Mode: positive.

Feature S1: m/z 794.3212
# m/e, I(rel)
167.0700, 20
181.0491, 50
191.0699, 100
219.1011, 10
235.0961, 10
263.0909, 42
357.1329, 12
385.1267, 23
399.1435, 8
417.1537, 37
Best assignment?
Ion C38H52NO17+, likely [M+NH4]+ of C38H48O17; structure open. Likely class: Lignan glycosides. Observed at 297 s.
Peak assignments: m/z 417.1537 C22H25O8+; m/z 399.1435 C22H23O7+; m/z 385.1267 C21H21O7+; m/z 357.1329 C20H21O6+; m/z 263.0909 C14H15O5+; m/z 235.0961 C13H15O4+; m/z 219.1011 C13H15O3+; m/z 191.0699 C11H11O3+; m/z 181.0491 C9H9O4+; m/z 167.0700 C9H11O3+

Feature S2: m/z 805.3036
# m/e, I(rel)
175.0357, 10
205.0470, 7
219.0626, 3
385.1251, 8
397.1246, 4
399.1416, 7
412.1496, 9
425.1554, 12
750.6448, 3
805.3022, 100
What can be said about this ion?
No annotation. Observed at 323 s.

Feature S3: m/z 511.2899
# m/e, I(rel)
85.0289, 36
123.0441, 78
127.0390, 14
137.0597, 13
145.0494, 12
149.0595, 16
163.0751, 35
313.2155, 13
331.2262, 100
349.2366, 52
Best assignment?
Composition C27H43O9+; not identified further. Observed at 319 s.
Peak assignments: m/z 349.2366 C21H33O4+; m/z 331.2262 C21H31O3+; m/z 313.2155 C21H29O2+; m/z 163.0751 C10H11O2+; m/z 149.0595 C9H9O2+; m/z 145.0494 C6H9O4+; m/z 137.0597 C8H9O2+; m/z 127.0390 C6H7O3+; m/z 123.0441 C7H7O2+; m/z 85.0289 C4H5O2+

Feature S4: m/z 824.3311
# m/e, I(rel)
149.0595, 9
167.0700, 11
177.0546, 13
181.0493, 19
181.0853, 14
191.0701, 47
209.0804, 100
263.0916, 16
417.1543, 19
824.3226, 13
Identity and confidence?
Ion C39H54NO18+, likely [M+NH4]+ of C39H50O18; structure open. Likely class: Lignan glycosides. Observed at 300 s.
Peak assignments: m/z 417.1543 C22H25O8+; m/z 263.0916 C14H15O5+; m/z 209.0804 C11H13O4+; m/z 191.0701 C11H11O3+; m/z 181.0853 C10H13O3+; m/z 181.0493 C9H9O4+; m/z 177.0546 C10H9O3+; m/z 167.0700 C9H11O3+; m/z 149.0595 C9H9O2+
Candidates for C39H50O18 [M+NH4]+, with the chance of each: COc1cc(C2OCC3C(c4cc(OC)c(OC(CO)C(O)c5cc(OC)c(OC6OC(CO)C(O)C(O)C6O)c(OC)c5)c(OC)c4)OCC23)cc(OC)c1O 9%; COc1cc(C(O)C(CO)Oc2c(OC)cc(C3OCC4C(c5cc(OC)c(OC6OC(CO)C(O)C(O)C6O)c(OC)c5)OCC34)cc2OC)cc(OC)c1O 7%; something else 84%

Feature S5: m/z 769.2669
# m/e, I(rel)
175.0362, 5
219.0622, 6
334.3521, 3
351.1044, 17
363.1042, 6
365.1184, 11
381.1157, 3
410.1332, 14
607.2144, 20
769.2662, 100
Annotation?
Ion C37H46NaO16+, likely [M+Na]+ of C37H46O16; structure open. Observed at 306 s.
Peak assignments: m/z 769.2662 precursor; m/z 607.2144 C31H36NaO11+; m/z 410.1332 C21H23NaO7+•; m/z 381.1157 C16H22NaO9+; m/z 365.1184 C25H17O3+; m/z 363.1042 C16H20NaO8+; m/z 351.1044 C15H20NaO8+; m/z 219.0622 C10H12NaO4+; m/z 175.0362 C8H8NaO3+
Candidates for C37H46O16 [M+Na]+, with the chance of each: COc1cc(C2OCC3C(c4cc(OC)c(OC(CO)C(O)c5ccc(OC6OC(CO)C(O)C(O)C6O)c(OC)c5)c(OC)c4)OCC23)ccc1O (in silico) 14%; COc1cc(C2OC(c3cc(OC)c(OC(CO)C(O)c4ccc(OC5OC(CO)C(O)C(O)C5O)c(OC)c4)c(OC)c3)C3COCC23)ccc1O 4%; something else 82%

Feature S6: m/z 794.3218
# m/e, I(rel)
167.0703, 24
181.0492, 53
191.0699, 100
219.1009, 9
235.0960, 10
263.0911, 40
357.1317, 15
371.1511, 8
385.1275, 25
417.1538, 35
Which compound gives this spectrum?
Ion C38H52NO17+, likely [M+NH4]+ of C38H48O17; structure open. Likely class: Lignan glycosides. Observed at 299 s.
Peak assignments: m/z 417.1538 C22H25O8+; m/z 385.1275 C21H21O7+; m/z 371.1511 C21H23O6+; m/z 263.0911 C14H15O5+; m/z 235.0960 C13H15O4+; m/z 219.1009 C13H15O3+; m/z 191.0699 C11H11O3+; m/z 181.0492 C9H9O4+; m/z 167.0703 C9H11O3+

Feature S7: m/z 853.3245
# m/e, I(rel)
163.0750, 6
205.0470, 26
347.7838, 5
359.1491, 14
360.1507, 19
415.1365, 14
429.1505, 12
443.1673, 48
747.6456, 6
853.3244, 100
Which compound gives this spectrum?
No confident match or formula. Observed at 304 s.

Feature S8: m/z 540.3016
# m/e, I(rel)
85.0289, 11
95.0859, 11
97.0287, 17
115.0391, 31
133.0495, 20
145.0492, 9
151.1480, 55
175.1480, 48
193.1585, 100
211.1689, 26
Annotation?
Level 3: related to the [M+NH4]+ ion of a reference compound, CC(C=CC1(O)C(C)CC(=O)CC1(C)C)OC1OC(COC2OCC(O)C(O)C2O)C(O)C(O)C1O, with +H2 (+2.0157 Da). Ion C24H46NO12+, neutral C24H42O12. The formula is firmer than the structure. Observed at 315 s.
Peak assignments: m/z 211.1689 C13H23O2+; m/z 193.1585 C13H21O+; m/z 175.1480 C13H19+; m/z 151.1480 C11H19+; m/z 133.0495 C5H9O4+; m/z 115.0391 C5H7O3+; m/z 97.0287 C5H5O2+; m/z 95.0859 C7H11+; m/z 85.0289 C4H5O2+

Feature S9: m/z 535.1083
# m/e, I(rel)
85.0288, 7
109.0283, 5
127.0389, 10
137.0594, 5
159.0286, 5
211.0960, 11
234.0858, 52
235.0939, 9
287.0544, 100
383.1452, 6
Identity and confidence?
Composition C24H23O14+; not identified further. Observed at 302 s.
Peak assignments: m/z 287.0544 C15H11O6+; m/z 211.0960 C11H15O4+; m/z 159.0286 C6H7O5+; m/z 137.0594 C8H9O2+; m/z 127.0389 C6H7O3+; m/z 109.0283 C6H5O2+; m/z 85.0288 C4H5O2+

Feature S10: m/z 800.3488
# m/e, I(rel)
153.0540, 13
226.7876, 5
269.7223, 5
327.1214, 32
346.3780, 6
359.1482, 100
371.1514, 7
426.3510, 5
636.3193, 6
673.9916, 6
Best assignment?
No annotation. Observed at 323 s.

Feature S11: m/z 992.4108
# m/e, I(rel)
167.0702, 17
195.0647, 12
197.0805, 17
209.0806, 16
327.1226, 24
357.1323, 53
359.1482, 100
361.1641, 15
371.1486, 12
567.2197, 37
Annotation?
No annotation. Observed at 297 s.

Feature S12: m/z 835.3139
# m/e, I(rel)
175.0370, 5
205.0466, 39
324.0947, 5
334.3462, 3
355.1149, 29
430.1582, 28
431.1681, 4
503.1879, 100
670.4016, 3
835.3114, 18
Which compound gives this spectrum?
Unassigned. Observed at 304 s.

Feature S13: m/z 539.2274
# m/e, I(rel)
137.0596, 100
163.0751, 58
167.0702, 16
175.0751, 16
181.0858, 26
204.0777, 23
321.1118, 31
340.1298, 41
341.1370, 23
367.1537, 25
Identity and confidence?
Composition C30H35O9+; not identified further. Observed at 307 s.
Peak assignments: m/z 367.1537 C22H23O5+; m/z 341.1370 C20H21O5+; m/z 340.1298 C20H20O5+•; m/z 321.1118 C20H17O4+; m/z 204.0777 C12H12O3+•; m/z 181.0858 C10H13O3+; m/z 175.0751 C11H11O2+; m/z 167.0702 C9H11O3+; m/z 163.0751 C10H11O2+; m/z 137.0596 C8H9O2+

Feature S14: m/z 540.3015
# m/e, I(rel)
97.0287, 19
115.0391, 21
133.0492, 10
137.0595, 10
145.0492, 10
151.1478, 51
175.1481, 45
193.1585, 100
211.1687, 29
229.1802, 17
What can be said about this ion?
Ion C24H46NO12+, likely [M+NH4]+ of C24H42O12; structure open. Observed at 319 s.
Peak assignments: m/z 229.1802 C13H25O3+; m/z 211.1687 C13H23O2+; m/z 193.1585 C13H21O+; m/z 175.1481 C13H19+; m/z 151.1478 C11H19+; m/z 145.0492 C6H9O4+; m/z 137.0595 C8H9O2+; m/z 133.0492 C5H9O4+; m/z 115.0391 C5H7O3+; m/z 97.0287 C5H5O2+

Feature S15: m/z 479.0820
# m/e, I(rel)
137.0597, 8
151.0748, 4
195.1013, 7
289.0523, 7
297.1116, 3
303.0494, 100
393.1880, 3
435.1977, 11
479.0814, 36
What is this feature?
Composition C21H19O13+; not identified further. Likely class: Flavonoids. Observed at 309 s.
Peak assignments: m/z 479.0814 precursor; m/z 303.0494 C15H11O7+; m/z 151.0748 C9H11O2+; m/z 137.0597 C8H9O2+

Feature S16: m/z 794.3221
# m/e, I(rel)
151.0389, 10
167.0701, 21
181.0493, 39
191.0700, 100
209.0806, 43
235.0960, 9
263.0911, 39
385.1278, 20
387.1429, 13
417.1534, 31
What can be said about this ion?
Ion C38H52NO17+, likely [M+NH4]+ of C38H48O17; structure open. Observed at 304 s.
Peak assignments: m/z 417.1534 C22H25O8+; m/z 387.1429 C21H23O7+; m/z 385.1278 C21H21O7+; m/z 263.0911 C14H15O5+; m/z 235.0960 C13H15O4+; m/z 209.0806 C11H13O4+; m/z 191.0700 C11H11O3+; m/z 181.0493 C9H9O4+; m/z 167.0701 C9H11O3+; m/z 151.0389 C8H7O3+

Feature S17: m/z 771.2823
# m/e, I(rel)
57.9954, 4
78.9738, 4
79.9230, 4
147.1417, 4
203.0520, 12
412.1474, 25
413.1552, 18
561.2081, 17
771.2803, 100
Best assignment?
Ion C37H48NaO16+, likely [M+Na]+ of C37H48O16; structure open. Observed at 298 s.
Peak assignments: m/z 771.2803 precursor; m/z 561.2081 C30H34NaO9+; m/z 413.1552 C30H21O2+; m/z 412.1474 C30H20O2+•; m/z 203.0520 C6H12NaO6+
Candidates for C37H48O16 [M+Na]+, with the chance of each: COc1cc(C(OC2OC(CO)C(O)C(O)C2O)C(CO)Oc2c(OC)cc(C3Oc4c(OC)cc(CCCO)cc4C3CO)cc2OC)ccc1O (in silico) 11%; COc1cc(C(O)C(COC2OC(CO)C(O)C(O)C2O)Oc2c(OC)cc(C3Oc4c(OC)cc(CCCO)cc4C3CO)cc2OC)ccc1O (in silico) 4%; COc1cc(CC2COC(c3cc(OC)c(OC(CO)C(OC4OC(CO)C(O)C(O)C4O)c4ccc(O)c(OC)c4)c(OC)c3)C2CO)ccc1O (in silico) 3%; something else 82%

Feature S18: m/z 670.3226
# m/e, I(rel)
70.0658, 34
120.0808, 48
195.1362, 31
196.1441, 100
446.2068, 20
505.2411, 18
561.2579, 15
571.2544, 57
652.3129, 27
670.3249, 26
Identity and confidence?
Ion C37H44N5O7+, likely [M+H]+ of C37H43N5O7; structure open. Likely class: Carboxylic acids and derivatives. Observed at 307 s.
Peak assignments: m/z 670.3249 precursor; m/z 652.3129 C37H42N5O6+ loss of H2O; m/z 571.2544 C32H35N4O6+ loss of C5H9NO; m/z 561.2579 C32H37N2O7+; m/z 505.2411 C35H29N4+; m/z 446.2068 C26H28N3O4+; m/z 196.1441 C10H18N3O+; m/z 195.1362 C10H17N3O+•; m/z 120.0808 C8H10N+; m/z 70.0658 C4H8N+

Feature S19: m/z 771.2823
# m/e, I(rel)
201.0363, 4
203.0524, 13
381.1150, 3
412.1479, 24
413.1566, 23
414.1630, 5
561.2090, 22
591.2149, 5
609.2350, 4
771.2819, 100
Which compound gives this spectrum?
Ion C37H48NaO16+, likely [M+Na]+ of C37H48O16; structure open. Observed at 296 s.
Peak assignments: m/z 771.2819 precursor; m/z 561.2090 C30H34NaO9+; m/z 414.1630 C30H22O2+•; m/z 413.1566 C21H26NaO7+; m/z 381.1150 C16H22NaO9+; m/z 203.0524 C6H12NaO6+; m/z 201.0363 C6H10NaO6+
Candidates for C37H48O16 [M+Na]+, with the chance of each: COc1cc(C(OC2OC(CO)C(O)C(O)C2O)C(CO)Oc2c(OC)cc(C3Oc4c(OC)cc(CCCO)cc4C3CO)cc2OC)ccc1O (in silico) 11%; COc1cc(C(O)C(COC2OC(CO)C(O)C(O)C2O)Oc2c(OC)cc(C3Oc4c(OC)cc(CCCO)cc4C3CO)cc2OC)ccc1O (in silico) 4%; COc1cc(CC2COC(c3cc(OC)c(OC(CO)C(OC4OC(CO)C(O)C(O)C4O)c4ccc(O)c(OC)c4)c(OC)c3)C2CO)ccc1O (in silico) 3%; something else 82%

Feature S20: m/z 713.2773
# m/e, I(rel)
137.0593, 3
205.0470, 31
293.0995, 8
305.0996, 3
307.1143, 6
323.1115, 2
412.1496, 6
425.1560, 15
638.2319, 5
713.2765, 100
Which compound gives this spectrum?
Ion C35H46NaO14+, likely [M+Na]+ of C35H46O14; structure open. Observed at 310 s.
Peak assignments: m/z 713.2765 precursor; m/z 638.2319 C32H39NaO12+•; m/z 425.1560 C22H26NaO7+; m/z 412.1496 C21H25NaO7+•; m/z 307.1143 C14H20NaO6+; m/z 305.0996 C14H18NaO6+; m/z 293.0995 C13H18NaO6+; m/z 205.0470 C9H10NaO4+; m/z 137.0593 C8H9O2+

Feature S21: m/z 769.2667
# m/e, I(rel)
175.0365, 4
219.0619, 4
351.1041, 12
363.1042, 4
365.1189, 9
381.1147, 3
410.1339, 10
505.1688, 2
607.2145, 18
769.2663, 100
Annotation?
Ion C37H46NaO16+, likely [M+Na]+ of C37H46O16; structure open. Observed at 309 s.
Peak assignments: m/z 769.2663 precursor; m/z 607.2145 C31H36NaO11+; m/z 410.1339 C21H23NaO7+•; m/z 381.1147 C16H22NaO9+; m/z 365.1189 C25H17O3+; m/z 363.1042 C16H20NaO8+; m/z 351.1041 C15H20NaO8+; m/z 219.0619 C10H12NaO4+; m/z 175.0365 C8H8NaO3+
Candidates for C37H46O16 [M+Na]+, with the chance of each: COc1cc(C2OCC3C(c4cc(OC)c(OC(CO)C(O)c5ccc(OC6OC(CO)C(O)C(O)C6O)c(OC)c5)c(OC)c4)OCC23)ccc1O (in silico) 14%; COc1cc(C2OC(c3cc(OC)c(OC(CO)C(O)c4ccc(OC5OC(CO)C(O)C(O)C5O)c(OC)c4)c(OC)c3)C3COCC23)ccc1O 4%; something else 82%

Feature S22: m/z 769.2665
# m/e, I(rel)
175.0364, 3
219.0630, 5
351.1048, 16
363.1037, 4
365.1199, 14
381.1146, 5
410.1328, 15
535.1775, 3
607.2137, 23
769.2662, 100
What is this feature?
Ion C37H46NaO16+, likely [M+Na]+ of C37H46O16; structure open. Observed at 301 s.
Peak assignments: m/z 769.2662 precursor; m/z 607.2137 C31H36NaO11+; m/z 535.1775 C24H32NaO12+; m/z 410.1328 C21H23NaO7+•; m/z 381.1146 C16H22NaO9+; m/z 365.1199 C16H22NaO8+; m/z 351.1048 C15H20NaO8+; m/z 219.0630 C10H12NaO4+; m/z 175.0364 C8H8NaO3+
Candidates for C37H46O16 [M+Na]+, with the chance of each: COc1cc(C2OCC3C(c4cc(OC)c(OC(CO)C(O)c5ccc(OC6OC(CO)C(O)C(O)C6O)c(OC)c5)c(OC)c4)OCC23)ccc1O (in silico) 14%; COc1cc(C2OC(c3cc(OC)c(OC(CO)C(O)c4ccc(OC5OC(CO)C(O)C(O)C5O)c(OC)c4)c(OC)c3)C3COCC23)ccc1O 4%; something else 82%

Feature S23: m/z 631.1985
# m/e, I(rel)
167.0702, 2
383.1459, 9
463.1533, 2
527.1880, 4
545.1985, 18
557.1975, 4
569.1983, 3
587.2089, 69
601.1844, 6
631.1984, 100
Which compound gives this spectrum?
Ion C29H36NaO14+, likely [M+Na]+ of C29H36O14; structure open. Observed at 300 s.
Peak assignments: m/z 631.1984 precursor; m/z 587.2089 C28H36NaO12+ loss of CO2; m/z 569.1983 C28H34NaO11+ loss of CH2O3; m/z 557.1975 C27H34NaO11+ loss of C2H2O3; m/z 545.1985 C26H34NaO11+ loss of C3H2O3; m/z 527.1880 C26H32NaO10+; m/z 383.1459 C20H24NaO6+

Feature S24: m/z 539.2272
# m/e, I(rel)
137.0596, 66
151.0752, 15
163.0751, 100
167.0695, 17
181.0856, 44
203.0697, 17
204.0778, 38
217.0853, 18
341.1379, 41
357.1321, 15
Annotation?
Composition C30H35O9+; not identified further. Observed at 298 s.
Peak assignments: m/z 357.1321 C20H21O6+; m/z 341.1379 C20H21O5+; m/z 217.0853 C13H13O3+; m/z 204.0778 C12H12O3+•; m/z 203.0697 C12H11O3+; m/z 181.0856 C10H13O3+; m/z 167.0695 C9H11O3+; m/z 163.0751 C10H11O2+; m/z 151.0752 C9H11O2+; m/z 137.0596 C8H9O2+

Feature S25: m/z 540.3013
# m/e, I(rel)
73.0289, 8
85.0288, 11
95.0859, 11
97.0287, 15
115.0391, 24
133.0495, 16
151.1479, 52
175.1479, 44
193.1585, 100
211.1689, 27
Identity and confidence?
Ion C24H46NO12+, likely [M+NH4]+ of C24H42O12; structure open. Observed at 317 s.
Peak assignments: m/z 211.1689 C13H23O2+; m/z 193.1585 C13H21O+; m/z 175.1479 C13H19+; m/z 151.1479 C11H19+; m/z 133.0495 C5H9O4+; m/z 115.0391 C5H7O3+; m/z 97.0287 C5H5O2+; m/z 95.0859 C7H11+; m/z 85.0288 C4H5O2+; m/z 73.0289 C3H5O2+

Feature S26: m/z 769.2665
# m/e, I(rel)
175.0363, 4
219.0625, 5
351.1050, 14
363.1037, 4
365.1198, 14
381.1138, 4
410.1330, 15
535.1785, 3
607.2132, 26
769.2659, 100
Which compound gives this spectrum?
Ion C37H46NaO16+, likely [M+Na]+ of C37H46O16; structure open. Observed at 300 s.
Peak assignments: m/z 769.2659 precursor; m/z 607.2132 C31H36NaO11+; m/z 535.1785 C24H32NaO12+; m/z 410.1330 C21H23NaO7+•; m/z 381.1138 C25H17O4+; m/z 365.1198 C16H22NaO8+; m/z 351.1050 C15H20NaO8+; m/z 219.0625 C10H12NaO4+; m/z 175.0363 C8H8NaO3+
Candidates for C37H46O16 [M+Na]+, with the chance of each: COc1cc(C2OCC3C(c4cc(OC)c(OC(CO)C(O)c5ccc(OC6OC(CO)C(O)C(O)C6O)c(OC)c5)c(OC)c4)OCC23)ccc1O (in silico) 14%; COc1cc(C2OC(c3cc(OC)c(OC(CO)C(O)c4ccc(OC5OC(CO)C(O)C(O)C5O)c(OC)c4)c(OC)c3)C3COCC23)ccc1O 4%; something else 82%

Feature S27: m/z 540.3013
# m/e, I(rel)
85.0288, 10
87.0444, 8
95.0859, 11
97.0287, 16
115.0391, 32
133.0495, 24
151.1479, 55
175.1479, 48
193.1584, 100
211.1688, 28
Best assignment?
Ion C24H46NO12+, likely [M+NH4]+ of C24H42O12; structure open. Observed at 316 s.
Peak assignments: m/z 211.1688 C13H23O2+; m/z 193.1584 C13H21O+; m/z 175.1479 C13H19+; m/z 151.1479 C11H19+; m/z 133.0495 C5H9O4+; m/z 115.0391 C5H7O3+; m/z 97.0287 C5H5O2+; m/z 95.0859 C7H11+; m/z 87.0444 C4H7O2+; m/z 85.0288 C4H5O2+

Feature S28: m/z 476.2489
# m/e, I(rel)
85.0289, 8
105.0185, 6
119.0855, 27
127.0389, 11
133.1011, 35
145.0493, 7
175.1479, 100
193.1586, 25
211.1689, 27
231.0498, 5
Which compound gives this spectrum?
Ion C22H38NO10+, likely [M+NH4]+ of C22H34O10; structure open. Observed at 315 s.
Peak assignments: m/z 231.0498 C9H11O7+; m/z 211.1689 C13H23O2+; m/z 193.1586 C13H21O+; m/z 175.1479 C13H19+; m/z 145.0493 C6H9O4+; m/z 133.1011 C10H13+; m/z 127.0389 C6H7O3+; m/z 119.0855 C9H11+; m/z 105.0185 C3H5O4+; m/z 85.0289 C4H5O2+
Candidates for C22H34O10 [M+NH4]+, with the chance of each: CC1=CC(=O)CC(C)(C)C1CCC(C)OC1OC(COC(=O)CC(=O)O)C(O)C(O)C1O 38%; CC(=O)CCC1=C(C)CC(OC2OC(COC(=O)CC(=O)O)C(O)C(O)C2O)CC1(C)C (in silico) 4%; something else 58%

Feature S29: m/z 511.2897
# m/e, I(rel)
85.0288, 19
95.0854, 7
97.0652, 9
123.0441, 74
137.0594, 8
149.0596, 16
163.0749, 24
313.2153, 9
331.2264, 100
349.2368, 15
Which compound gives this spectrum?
Composition C27H43O9+; not identified further. Observed at 321 s.
Peak assignments: m/z 349.2368 C21H33O4+; m/z 331.2264 C21H31O3+; m/z 313.2153 C21H29O2+; m/z 163.0749 C10H11O2+; m/z 149.0596 C9H9O2+; m/z 137.0594 C8H9O2+; m/z 123.0441 C7H7O2+; m/z 97.0652 C6H9O+; m/z 95.0854 C7H11+; m/z 85.0288 C4H5O2+

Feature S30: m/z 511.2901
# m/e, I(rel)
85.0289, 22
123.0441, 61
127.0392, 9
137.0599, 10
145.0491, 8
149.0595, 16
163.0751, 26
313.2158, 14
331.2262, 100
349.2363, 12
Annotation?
Composition C27H43O9+; not identified further. Observed at 320 s.
Peak assignments: m/z 349.2363 C21H33O4+; m/z 331.2262 C21H31O3+; m/z 313.2158 C21H29O2+; m/z 163.0751 C10H11O2+; m/z 149.0595 C9H9O2+; m/z 145.0491 C6H9O4+; m/z 137.0599 C8H9O2+; m/z 127.0392 C6H7O3+; m/z 123.0441 C7H7O2+; m/z 85.0289 C4H5O2+

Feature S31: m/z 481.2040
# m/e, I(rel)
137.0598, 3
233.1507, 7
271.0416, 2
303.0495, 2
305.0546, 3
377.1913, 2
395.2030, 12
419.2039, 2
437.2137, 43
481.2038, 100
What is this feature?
Ion C22H34NaO10+, likely [M+Na]+ of C22H34O10; structure open. Observed at 308 s.
Peak assignments: m/z 481.2038 precursor; m/z 437.2137 C21H34NaO8+ loss of CO2; m/z 419.2039 C21H32NaO7+ loss of CH2O3; m/z 395.2030 C19H32NaO7+ loss of C3H2O3; m/z 271.0416 C9H12NaO8+; m/z 233.1507 C13H22NaO2+; m/z 137.0598 C8H9O2+
Candidates for C22H34O10 [M+Na]+, with the chance of each: CC1=CC(=O)CC(C)(C)C1CCC(C)OC1OC(COC(=O)CC(=O)O)C(O)C(O)C1O 35%; something else 65%

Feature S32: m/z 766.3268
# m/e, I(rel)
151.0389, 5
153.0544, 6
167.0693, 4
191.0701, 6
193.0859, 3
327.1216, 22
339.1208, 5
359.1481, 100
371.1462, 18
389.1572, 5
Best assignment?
Ion C37H52NO16+, likely [M+NH4]+ of C37H48O16; structure open. Likely class: 2-arylbenzofuran flavonoids. Observed at 298 s.
Peak assignments: m/z 359.1481 C20H23O6+; m/z 327.1216 C19H19O5+; m/z 191.0701 C11H11O3+; m/z 153.0544 C8H9O3+; m/z 151.0389 C8H7O3+

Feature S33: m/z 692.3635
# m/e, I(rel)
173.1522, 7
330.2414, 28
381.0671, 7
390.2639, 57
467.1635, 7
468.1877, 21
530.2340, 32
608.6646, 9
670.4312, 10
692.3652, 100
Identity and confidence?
No annotation. Observed at 306 s.

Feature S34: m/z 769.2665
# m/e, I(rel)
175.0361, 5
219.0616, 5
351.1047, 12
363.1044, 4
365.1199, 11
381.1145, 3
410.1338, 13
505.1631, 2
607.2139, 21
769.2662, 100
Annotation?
Ion C37H46NaO16+, likely [M+Na]+ of C37H46O16; structure open. Observed at 307 s.
Peak assignments: m/z 769.2662 precursor; m/z 607.2139 C31H36NaO11+; m/z 410.1338 C21H23NaO7+•; m/z 365.1199 C16H22NaO8+; m/z 363.1044 C16H20NaO8+; m/z 351.1047 C15H20NaO8+; m/z 175.0361 C8H8NaO3+
Candidates for C37H46O16 [M+Na]+, with the chance of each: COc1cc(C2OCC3C(c4cc(OC)c(OC(CO)C(O)c5ccc(OC6OC(CO)C(O)C(O)C6O)c(OC)c5)c(OC)c4)OCC23)ccc1O (in silico) 14%; COc1cc(C2OC(c3cc(OC)c(OC(CO)C(O)c4ccc(OC5OC(CO)C(O)C(O)C5O)c(OC)c4)c(OC)c3)C3COCC23)ccc1O 4%; something else 82%

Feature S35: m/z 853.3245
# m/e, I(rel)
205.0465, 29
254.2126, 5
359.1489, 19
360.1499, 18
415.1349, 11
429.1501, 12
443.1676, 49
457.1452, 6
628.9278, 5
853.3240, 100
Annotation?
No confident match or formula. Observed at 308 s.

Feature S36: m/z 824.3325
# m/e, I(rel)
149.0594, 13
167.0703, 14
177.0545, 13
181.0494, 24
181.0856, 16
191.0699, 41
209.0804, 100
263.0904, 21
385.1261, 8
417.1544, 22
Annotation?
Ion C39H54NO18+, likely [M+NH4]+ of C39H50O18; structure open. Likely class: Lignan glycosides. Observed at 304 s.
Peak assignments: m/z 417.1544 C22H25O8+; m/z 263.0904 C14H15O5+; m/z 209.0804 C11H13O4+; m/z 191.0699 C11H11O3+; m/z 181.0856 C10H13O3+; m/z 181.0494 C9H9O4+; m/z 177.0545 C10H9O3+; m/z 167.0703 C9H11O3+; m/z 149.0594 C9H9O2+
Candidates for C39H50O18 [M+NH4]+, with the chance of each: COc1cc(C2OCC3C(c4cc(OC)c(OC(CO)C(O)c5cc(OC)c(OC6OC(CO)C(O)C(O)C6O)c(OC)c5)c(OC)c4)OCC23)cc(OC)c1O 9%; COc1cc(C(O)C(CO)Oc2c(OC)cc(C3OCC4C(c5cc(OC)c(OC6OC(CO)C(O)C(O)C6O)c(OC)c5)OCC34)cc2OC)cc(OC)c1O 7%; something else 84%

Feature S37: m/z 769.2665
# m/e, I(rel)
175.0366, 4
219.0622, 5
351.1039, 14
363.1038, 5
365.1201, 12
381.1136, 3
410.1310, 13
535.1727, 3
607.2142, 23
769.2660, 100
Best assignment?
Ion C37H46NaO16+, likely [M+Na]+ of C37H46O16; structure open. Observed at 303 s.
Peak assignments: m/z 769.2660 precursor; m/z 607.2142 C31H36NaO11+; m/z 410.1310 C30H18O2+•; m/z 381.1136 C25H17O4+; m/z 365.1201 C16H22NaO8+; m/z 351.1039 C15H20NaO8+; m/z 219.0622 C10H12NaO4+; m/z 175.0366 C8H8NaO3+
Candidates for C37H46O16 [M+Na]+, with the chance of each: COc1cc(C2OCC3C(c4cc(OC)c(OC(CO)C(O)c5ccc(OC6OC(CO)C(O)C(O)C6O)c(OC)c5)c(OC)c4)OCC23)ccc1O (in silico) 14%; COc1cc(C2OC(c3cc(OC)c(OC(CO)C(O)c4ccc(OC5OC(CO)C(O)C(O)C5O)c(OC)c4)c(OC)c3)C3COCC23)ccc1O 4%; something else 82%

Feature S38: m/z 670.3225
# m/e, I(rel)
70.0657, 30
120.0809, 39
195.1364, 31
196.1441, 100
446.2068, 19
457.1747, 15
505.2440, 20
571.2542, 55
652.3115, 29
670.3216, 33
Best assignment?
Ion C37H44N5O7+, likely [M+H]+ of C37H43N5O7; structure open. Observed at 306 s.
Peak assignments: m/z 670.3216 precursor; m/z 652.3115 C37H42N5O6+ loss of H2O; m/z 571.2542 C32H35N4O6+ loss of C5H9NO; m/z 505.2440 C28H33N4O5+; m/z 446.2068 C26H28N3O4+; m/z 196.1441 C10H18N3O+; m/z 195.1364 C10H17N3O+•; m/z 120.0809 C8H10N+; m/z 70.0657 C4H8N+

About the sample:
Source: Tilia americana
Instrument: Orbitrap Fusion
Material: flower
Setting: botanical garden, adult live plants
Dataset: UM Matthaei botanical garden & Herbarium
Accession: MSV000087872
